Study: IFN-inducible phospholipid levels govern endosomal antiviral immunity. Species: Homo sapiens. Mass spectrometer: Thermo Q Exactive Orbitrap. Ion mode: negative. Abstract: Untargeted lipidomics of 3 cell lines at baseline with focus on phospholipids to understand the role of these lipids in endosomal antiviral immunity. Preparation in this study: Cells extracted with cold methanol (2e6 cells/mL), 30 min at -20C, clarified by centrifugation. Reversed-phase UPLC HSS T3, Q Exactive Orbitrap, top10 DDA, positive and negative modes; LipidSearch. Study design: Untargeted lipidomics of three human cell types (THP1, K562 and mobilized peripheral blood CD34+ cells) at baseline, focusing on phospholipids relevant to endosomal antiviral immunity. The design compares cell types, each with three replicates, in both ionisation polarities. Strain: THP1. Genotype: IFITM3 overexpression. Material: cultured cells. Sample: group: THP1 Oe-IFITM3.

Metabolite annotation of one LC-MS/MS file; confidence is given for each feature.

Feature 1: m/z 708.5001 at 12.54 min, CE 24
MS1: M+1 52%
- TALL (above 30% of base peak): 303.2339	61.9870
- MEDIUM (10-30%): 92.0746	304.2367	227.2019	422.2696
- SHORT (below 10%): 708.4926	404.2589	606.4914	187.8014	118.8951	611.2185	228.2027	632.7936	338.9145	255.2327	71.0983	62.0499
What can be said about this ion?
The ion is C40H71NO7P-. Estimated probability 0.92.
Peaks:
  708.4926 precursor
  606.4914 C40H64NO3-
  422.2696 C20H41NO6P-
  404.2589 C20H39NO5P-
  303.2339 C20H31O2-
  255.2327 C16H31O2-
  227.2019 C14H27O2-

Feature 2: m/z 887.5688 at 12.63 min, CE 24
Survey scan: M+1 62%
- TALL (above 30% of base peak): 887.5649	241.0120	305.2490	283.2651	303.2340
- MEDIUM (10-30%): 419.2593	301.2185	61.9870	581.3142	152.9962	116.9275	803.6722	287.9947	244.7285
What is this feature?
Level 3: PI 18:0_20:3 | C47H85O13P | [M-H]-.
Peaks:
  887.5649 precursor
  419.2593 C28H35O3-
  305.2490 C20H33O2-
  303.2340 C20H31O2-
  301.2185 C20H29O2-
  283.2651 C18H35O2-
  241.0120 C6H10O8P-
  152.9962 C3H6O5P-

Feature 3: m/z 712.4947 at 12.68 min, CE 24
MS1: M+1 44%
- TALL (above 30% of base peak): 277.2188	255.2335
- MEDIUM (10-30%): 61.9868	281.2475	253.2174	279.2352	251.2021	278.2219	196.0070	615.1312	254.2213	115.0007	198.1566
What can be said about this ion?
The ion is C39H71NO8P-. Class: Glycerophospholipids. Estimated probability 1.00.
Peaks:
  277.2188 C18H29O2-
  255.2335 C16H31O2-
  253.2174 C16H29O2-
  251.2021 C16H27O2-

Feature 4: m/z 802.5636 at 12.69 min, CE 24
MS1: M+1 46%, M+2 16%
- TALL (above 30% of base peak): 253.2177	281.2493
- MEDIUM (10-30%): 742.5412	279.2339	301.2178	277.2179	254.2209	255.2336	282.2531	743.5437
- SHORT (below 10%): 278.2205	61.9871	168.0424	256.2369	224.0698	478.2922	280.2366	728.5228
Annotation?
[M+HCOO]- of C42H80NO8P. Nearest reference: PC 34:2; the fit is partial.
Peaks:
  281.2493 C18H33O2-
  253.2177 C16H29O2-
  224.0698 C7H15NO5P-

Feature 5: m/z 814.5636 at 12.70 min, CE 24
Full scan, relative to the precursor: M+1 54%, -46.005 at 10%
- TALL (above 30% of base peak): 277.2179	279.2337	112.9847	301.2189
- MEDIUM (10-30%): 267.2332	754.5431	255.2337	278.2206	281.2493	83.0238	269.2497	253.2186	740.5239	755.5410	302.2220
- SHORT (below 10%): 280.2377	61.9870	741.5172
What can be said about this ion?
The ion is C44H81NO10P-. Estimated probability 0.98.
Peaks:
  740.5239 C41H75NO8P- (C3H6O2 lost)
  301.2189 C20H29O2-
  281.2493 C18H33O2-
  279.2337 C18H31O2-
  277.2179 C18H29O2-
  269.2497 C17H33O2-
  267.2332 C17H31O2-
  255.2337 C16H31O2-
  253.2186 C16H29O2-

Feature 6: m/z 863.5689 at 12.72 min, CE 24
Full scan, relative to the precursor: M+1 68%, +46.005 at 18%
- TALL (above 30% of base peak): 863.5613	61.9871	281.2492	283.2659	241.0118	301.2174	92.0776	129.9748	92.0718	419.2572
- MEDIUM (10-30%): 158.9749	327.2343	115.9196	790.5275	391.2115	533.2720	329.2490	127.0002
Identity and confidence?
phosphatidylinositol; PI 18:0_18:1; C45H85O13P; [M-H]-.
Peaks:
  863.5613 precursor
  419.2572 C21H40O6P-
  391.2115 C15H36O9P-
  329.2490 C22H33O2-
  327.2343 C22H31O2-
  301.2174 C20H29O2-
  281.2492 C18H33O2-
  241.0118 C6H10O8P-

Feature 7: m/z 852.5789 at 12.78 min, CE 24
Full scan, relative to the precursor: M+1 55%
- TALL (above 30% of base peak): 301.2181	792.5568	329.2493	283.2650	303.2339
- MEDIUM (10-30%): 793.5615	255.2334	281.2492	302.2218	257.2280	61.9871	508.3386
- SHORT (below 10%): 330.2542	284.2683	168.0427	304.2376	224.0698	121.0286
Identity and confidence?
[M+HCOO]- of PC 38:5, C46H82NO8P (rule-based lipid annotation).
Peaks:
  792.5568 C45H79NO8P- (C2H4O2 lost)
  329.2493 C22H33O2-
  303.2339 C20H31O2-
  301.2181 C20H29O2-
  283.2650 C18H35O2-
  281.2492 C18H33O2-
  257.2280 C19H29-
  255.2334 C16H31O2-
  224.0698 C7H15NO5P-
  168.0427 C4H11NO4P-

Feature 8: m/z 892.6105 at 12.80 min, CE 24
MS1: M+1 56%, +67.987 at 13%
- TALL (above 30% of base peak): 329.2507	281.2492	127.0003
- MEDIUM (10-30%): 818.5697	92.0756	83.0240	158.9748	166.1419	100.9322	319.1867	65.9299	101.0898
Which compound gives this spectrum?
Head-group and chain ions give phosphatidylcholine: PC 18:1_22:5, C48H84NO8P, [M+CH3COO]-.
Peaks:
  281.2492 C18H33O2-

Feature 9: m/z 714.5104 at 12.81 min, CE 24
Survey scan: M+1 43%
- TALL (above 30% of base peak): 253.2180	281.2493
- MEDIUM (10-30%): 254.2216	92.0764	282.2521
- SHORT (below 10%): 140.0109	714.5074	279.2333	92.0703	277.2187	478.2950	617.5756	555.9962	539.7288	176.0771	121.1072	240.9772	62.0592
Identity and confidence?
PE 16:1_18:1, C39H74NO8P, [M-H]-; phosphatidylethanolamine by its class-specific fragments.
Peaks:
  714.5074 precursor
  281.2493 C18H33O2-
  279.2333 C18H31O2-
  277.2187 C18H29O2-
  253.2180 C16H29O2-

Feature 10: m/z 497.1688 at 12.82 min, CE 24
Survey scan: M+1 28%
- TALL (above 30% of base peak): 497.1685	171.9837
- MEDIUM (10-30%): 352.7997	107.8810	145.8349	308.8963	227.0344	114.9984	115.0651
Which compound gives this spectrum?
Not annotated.

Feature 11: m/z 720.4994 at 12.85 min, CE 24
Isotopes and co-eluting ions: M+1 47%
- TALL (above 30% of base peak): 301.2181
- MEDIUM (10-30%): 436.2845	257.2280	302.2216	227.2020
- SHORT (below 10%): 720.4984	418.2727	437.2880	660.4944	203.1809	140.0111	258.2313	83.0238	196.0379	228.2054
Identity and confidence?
The ion is C41H71NO7P-. Estimated probability 1.00.
Peaks:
  720.4984 precursor
  436.2845 C21H43NO6P-
  418.2727 C21H41NO5P-
  301.2181 C20H29O2-
  257.2280 C19H29-
  227.2020 C14H27O2-

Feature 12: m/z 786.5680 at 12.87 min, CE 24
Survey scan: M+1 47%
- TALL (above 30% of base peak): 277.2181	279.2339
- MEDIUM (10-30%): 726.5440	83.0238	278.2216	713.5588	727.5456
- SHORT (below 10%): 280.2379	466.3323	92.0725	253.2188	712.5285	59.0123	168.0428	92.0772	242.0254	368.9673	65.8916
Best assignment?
Likely formula C42H80NO7P ([M+HCOO]-, ion C43H81NO9P-). Class: Glycerophospholipids. Estimated probability 0.95.
Peaks:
  726.5440 C41H77NO7P- (C2H4O2 lost)
  712.5285 C40H75NO7P- (C3H6O2 lost)
  466.3323 C23H49NO6P-
  279.2339 C18H31O2-
  277.2181 C18H29O2-
  253.2188 C16H29O2-
  92.0725 C3H10NO2-

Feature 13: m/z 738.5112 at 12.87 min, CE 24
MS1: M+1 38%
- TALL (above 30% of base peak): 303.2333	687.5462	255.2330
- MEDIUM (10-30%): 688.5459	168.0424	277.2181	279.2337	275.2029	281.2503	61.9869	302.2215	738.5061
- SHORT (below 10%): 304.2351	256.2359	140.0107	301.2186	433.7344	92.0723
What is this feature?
[M-H]- of PE 36:4, C41H74NO8P (rule-based lipid annotation).
Peaks:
  738.5061 precursor
  303.2333 C20H31O2-
  301.2186 C20H29O2-
  279.2337 C18H31O2-
  277.2181 C18H29O2-
  275.2029 C18H27O2-
  255.2330 C16H31O2-
  168.0424 C8H8O4-•
  92.0723 C3H10NO2-

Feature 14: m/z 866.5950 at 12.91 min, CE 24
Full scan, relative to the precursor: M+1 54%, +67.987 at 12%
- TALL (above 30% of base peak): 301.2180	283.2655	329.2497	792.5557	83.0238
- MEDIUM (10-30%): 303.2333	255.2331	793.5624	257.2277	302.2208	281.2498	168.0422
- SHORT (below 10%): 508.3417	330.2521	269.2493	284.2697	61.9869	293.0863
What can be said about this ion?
phosphatidylcholine; PC 38:5; C46H82NO8P; [M+CH3COO]-.
Peaks:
  793.5624 C45H80NO8P-•
  792.5557 C45H79NO8P- (C3H6O2 lost)
  508.3417 C25H51NO7P-
  329.2497 C22H33O2-
  303.2333 C20H31O2-
  301.2180 C20H29O2-
  283.2655 C18H35O2-
  281.2498 C18H33O2-
  269.2493 C17H33O2-
  257.2277 C19H29-
  255.2331 C16H31O2-
  168.0422 C8H8O4-•

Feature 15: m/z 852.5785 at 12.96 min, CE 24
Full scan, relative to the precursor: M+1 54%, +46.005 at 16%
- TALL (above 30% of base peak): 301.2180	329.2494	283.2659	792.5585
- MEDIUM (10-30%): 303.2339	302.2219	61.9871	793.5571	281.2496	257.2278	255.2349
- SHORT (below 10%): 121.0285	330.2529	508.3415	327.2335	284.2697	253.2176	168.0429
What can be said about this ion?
Lipid: PC 38:5 (C46H82NO8P, [M+HCOO]-).
Peaks:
  792.5585 C45H79NO8P- (C2H4O2 lost)
  508.3415 C25H51NO7P-
  329.2494 C22H33O2-
  327.2335 C22H31O2-
  303.2339 C20H31O2-
  301.2180 C20H29O2-
  281.2496 C18H33O2-
  257.2278 C19H29-
  253.2176 C16H29O2-
  168.0429 C4H11NO4P-

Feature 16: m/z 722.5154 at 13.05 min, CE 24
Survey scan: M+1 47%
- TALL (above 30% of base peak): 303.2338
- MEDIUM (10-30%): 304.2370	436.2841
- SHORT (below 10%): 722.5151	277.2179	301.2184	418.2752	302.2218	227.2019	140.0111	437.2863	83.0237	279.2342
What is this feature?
Likely formula C41H74NO7P ([M-H]-, ion C41H73NO7P-). Estimated probability 0.97.
Peaks:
  722.5151 precursor
  436.2841 C21H43NO6P-
  303.2338 C20H31O2-
  301.2184 C20H29O2-
  277.2179 C18H29O2-

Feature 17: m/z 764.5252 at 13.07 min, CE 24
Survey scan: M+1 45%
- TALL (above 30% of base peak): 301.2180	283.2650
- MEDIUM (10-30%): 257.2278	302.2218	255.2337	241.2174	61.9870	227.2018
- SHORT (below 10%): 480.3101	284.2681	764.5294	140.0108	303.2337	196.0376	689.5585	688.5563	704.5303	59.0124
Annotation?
PE 18:0_20:5, C43H76NO8P, [M-H]-; phosphatidylethanolamine by its class-specific fragments. Double-bond positions are not determined.
Peaks:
  764.5294 precursor
  480.3101 C23H47NO7P-
  303.2337 C20H31O2-
  301.2180 C20H29O2-
  283.2650 C18H35O2-
  257.2278 C19H29-
  255.2337 C16H31O2-
  241.2174 C15H29O2-
  227.2018 C14H27O2-
  196.0376 C5H11NO5P-

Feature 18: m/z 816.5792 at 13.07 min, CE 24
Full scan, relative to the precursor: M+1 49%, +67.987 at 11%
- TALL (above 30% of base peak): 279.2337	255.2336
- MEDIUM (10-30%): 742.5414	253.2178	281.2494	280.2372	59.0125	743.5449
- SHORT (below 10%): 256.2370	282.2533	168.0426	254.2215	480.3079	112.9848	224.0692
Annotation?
PC 34:2, C42H80NO8P, [M+CH3COO]-; phosphatidylcholine by its class-specific fragments.
Peaks:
  742.5414 C41H77NO8P- (C3H6O2 lost)
  281.2494 C18H33O2-
  279.2337 C18H31O2-
  255.2336 C16H31O2-
  253.2178 C16H29O2-
  168.0426 C4H11NO4P-

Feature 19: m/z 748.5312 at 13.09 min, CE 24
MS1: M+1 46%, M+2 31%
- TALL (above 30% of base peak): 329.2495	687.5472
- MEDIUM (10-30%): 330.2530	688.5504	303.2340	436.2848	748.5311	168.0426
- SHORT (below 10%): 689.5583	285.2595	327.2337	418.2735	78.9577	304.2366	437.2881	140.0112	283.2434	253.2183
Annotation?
The ion is C43H75NO7P-. Class: Glycerophospholipids. Estimated probability 0.98.
Peaks:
  748.5311 precursor
  436.2848 C21H43NO6P-
  418.2735 C21H41NO5P-
  329.2495 C22H33O2-
  327.2337 C22H31O2-
  303.2340 C20H31O2-
  285.2595 C21H33-
  168.0426 C4H11NO4P-

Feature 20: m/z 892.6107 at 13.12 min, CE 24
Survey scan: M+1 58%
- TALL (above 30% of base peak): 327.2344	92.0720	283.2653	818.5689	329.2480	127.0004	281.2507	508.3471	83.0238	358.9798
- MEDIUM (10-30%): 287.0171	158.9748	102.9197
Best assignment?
Lipid: PC 40:6 (C48H84NO8P, [M+CH3COO]-).
Peaks:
  327.2344 C22H31O2-
  287.0171 C7H12O10P-
  283.2653 C18H35O2-
  92.0720 C3H10NO2-

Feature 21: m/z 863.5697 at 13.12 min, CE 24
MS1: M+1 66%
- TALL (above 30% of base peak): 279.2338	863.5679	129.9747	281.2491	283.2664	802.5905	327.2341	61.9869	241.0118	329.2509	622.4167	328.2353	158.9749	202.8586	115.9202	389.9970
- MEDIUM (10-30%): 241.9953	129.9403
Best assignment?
[M-H]- of PI 18:0_18:1, C45H85O13P (rule-based lipid annotation). Chain lengths come from the fragments; sn-positions and double-bond positions are open.
Peaks:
  863.5679 precursor
  327.2341 C22H31O2-
  281.2491 C18H33O2-
  279.2338 C18H31O2-
  241.0118 C6H10O8P-

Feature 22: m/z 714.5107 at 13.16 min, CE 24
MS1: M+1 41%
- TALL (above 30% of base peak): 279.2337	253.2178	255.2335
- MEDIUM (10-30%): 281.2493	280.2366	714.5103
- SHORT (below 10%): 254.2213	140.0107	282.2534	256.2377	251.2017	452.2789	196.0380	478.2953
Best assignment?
PE 34:2, C39H74NO8P, [M-H]-; phosphatidylethanolamine by its class-specific fragments.
Peaks:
  714.5103 precursor
  281.2493 C18H33O2-
  279.2337 C18H31O2-
  255.2335 C16H31O2-
  253.2178 C16H29O2-

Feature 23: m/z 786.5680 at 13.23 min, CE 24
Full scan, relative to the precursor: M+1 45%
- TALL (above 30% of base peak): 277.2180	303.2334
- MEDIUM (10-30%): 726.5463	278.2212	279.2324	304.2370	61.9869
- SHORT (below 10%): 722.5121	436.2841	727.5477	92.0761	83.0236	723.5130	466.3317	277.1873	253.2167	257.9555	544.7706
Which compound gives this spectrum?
The ion is C43H81NO9P-. Class: Glycerophospholipids. Estimated probability 0.98.
Peaks:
  726.5463 C41H77NO7P- (C2H4O2 lost)
  466.3317 C23H49NO6P-
  436.2841 C21H43NO6P-
  303.2334 C20H31O2-
  277.2180 C18H29O2-

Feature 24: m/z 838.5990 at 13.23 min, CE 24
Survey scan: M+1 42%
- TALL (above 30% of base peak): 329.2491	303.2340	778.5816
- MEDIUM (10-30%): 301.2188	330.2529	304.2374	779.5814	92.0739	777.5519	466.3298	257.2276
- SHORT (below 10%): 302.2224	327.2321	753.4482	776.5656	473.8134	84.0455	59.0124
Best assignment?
Likely formula C46H84NO7P ([M+HCOO]-, ion C47H85NO9P-). Class: Glycerophospholipids. Estimated probability 0.96.
Peaks:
  466.3298 C27H46O6-•
  329.2491 C22H33O2-
  327.2321 C15H36O5P-
  303.2340 C20H31O2-
  301.2188 C20H29O2-
  257.2276 C19H29-
  84.0455 C4H6NO-

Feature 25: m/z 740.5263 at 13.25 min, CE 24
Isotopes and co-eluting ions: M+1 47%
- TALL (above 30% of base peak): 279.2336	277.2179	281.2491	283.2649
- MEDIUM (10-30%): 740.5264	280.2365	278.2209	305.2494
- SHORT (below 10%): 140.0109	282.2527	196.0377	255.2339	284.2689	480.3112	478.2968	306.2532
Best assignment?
Level 3: PE 36:3 | C41H76NO8P | [M-H]-.
Peaks:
  740.5264 precursor
  480.3112 C23H47NO7P-
  305.2494 C20H33O2-
  283.2649 C18H35O2-
  281.2491 C18H33O2-
  279.2336 C18H31O2-
  277.2179 C18H29O2-
  255.2339 C16H31O2-
  196.0377 C5H11NO5P-

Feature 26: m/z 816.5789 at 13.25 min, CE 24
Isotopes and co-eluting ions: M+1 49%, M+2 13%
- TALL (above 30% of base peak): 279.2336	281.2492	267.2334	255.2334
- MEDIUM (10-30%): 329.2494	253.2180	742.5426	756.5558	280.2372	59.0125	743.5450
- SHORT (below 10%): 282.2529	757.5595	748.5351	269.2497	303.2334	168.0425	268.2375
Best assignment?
Likely formula C42H80NO8P ([M+CH3COO]-, ion C44H83NO10P-). Class: Glycerophospholipids. Estimated probability 0.92.
Peaks:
  756.5558 C42H79NO8P- (C2H4O2 lost)
  742.5426 C41H77NO8P- (C3H6O2 lost)
  329.2494 C22H33O2-
  303.2334 C20H31O2-
  281.2492 C18H33O2-
  279.2336 C18H31O2-
  269.2497 C17H33O2-
  267.2334 C17H31O2-
  255.2334 C16H31O2-
  253.2180 C16H29O2-
  168.0425 C4H11NO4P-

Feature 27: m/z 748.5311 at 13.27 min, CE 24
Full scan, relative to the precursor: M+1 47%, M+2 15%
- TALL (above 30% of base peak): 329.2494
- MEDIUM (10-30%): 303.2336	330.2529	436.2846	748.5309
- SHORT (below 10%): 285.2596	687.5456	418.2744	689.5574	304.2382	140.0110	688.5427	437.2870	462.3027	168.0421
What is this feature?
The ion is C43H75NO7P-. Class: Glycerophospholipids. Estimated probability 1.00.
Peaks:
  748.5309 precursor
  436.2846 C21H43NO6P-
  418.2744 C21H41NO5P-
  329.2494 C22H33O2-
  303.2336 C20H31O2-
  285.2596 C21H33-

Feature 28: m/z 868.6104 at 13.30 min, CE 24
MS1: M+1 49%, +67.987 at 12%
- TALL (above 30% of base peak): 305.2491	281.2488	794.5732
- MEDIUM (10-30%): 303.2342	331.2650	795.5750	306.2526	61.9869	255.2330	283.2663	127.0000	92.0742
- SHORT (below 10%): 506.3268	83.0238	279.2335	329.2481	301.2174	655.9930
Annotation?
phosphatidylcholine; PC 18:1_20:3; C46H84NO8P; [M+CH3COO]-.
Peaks:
  794.5732 C45H81NO8P- (C3H6O2 lost)
  506.3268 C25H49NO7P-
  331.2650 C22H35O2-
  305.2491 C20H33O2-
  303.2342 C20H31O2-
  301.2174 C20H29O2-
  281.2488 C18H33O2-
  279.2335 C18H31O2-
  255.2330 C16H31O2-

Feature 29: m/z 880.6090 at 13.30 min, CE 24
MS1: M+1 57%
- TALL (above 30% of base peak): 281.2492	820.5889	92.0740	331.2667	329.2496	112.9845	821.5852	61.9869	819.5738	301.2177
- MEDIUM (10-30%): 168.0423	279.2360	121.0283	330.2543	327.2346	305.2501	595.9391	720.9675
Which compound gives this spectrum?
Level 3: PC 18:1_22:4 | C48H86NO8P | [M+HCOO]-.
Peaks:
  820.5889 C47H83NO8P- (C2H4O2 lost)
  329.2496 C22H33O2-
  327.2346 C22H31O2-
  305.2501 C20H33O2-
  301.2177 C20H29O2-
  281.2492 C18H33O2-
  168.0423 C8H8O4-•
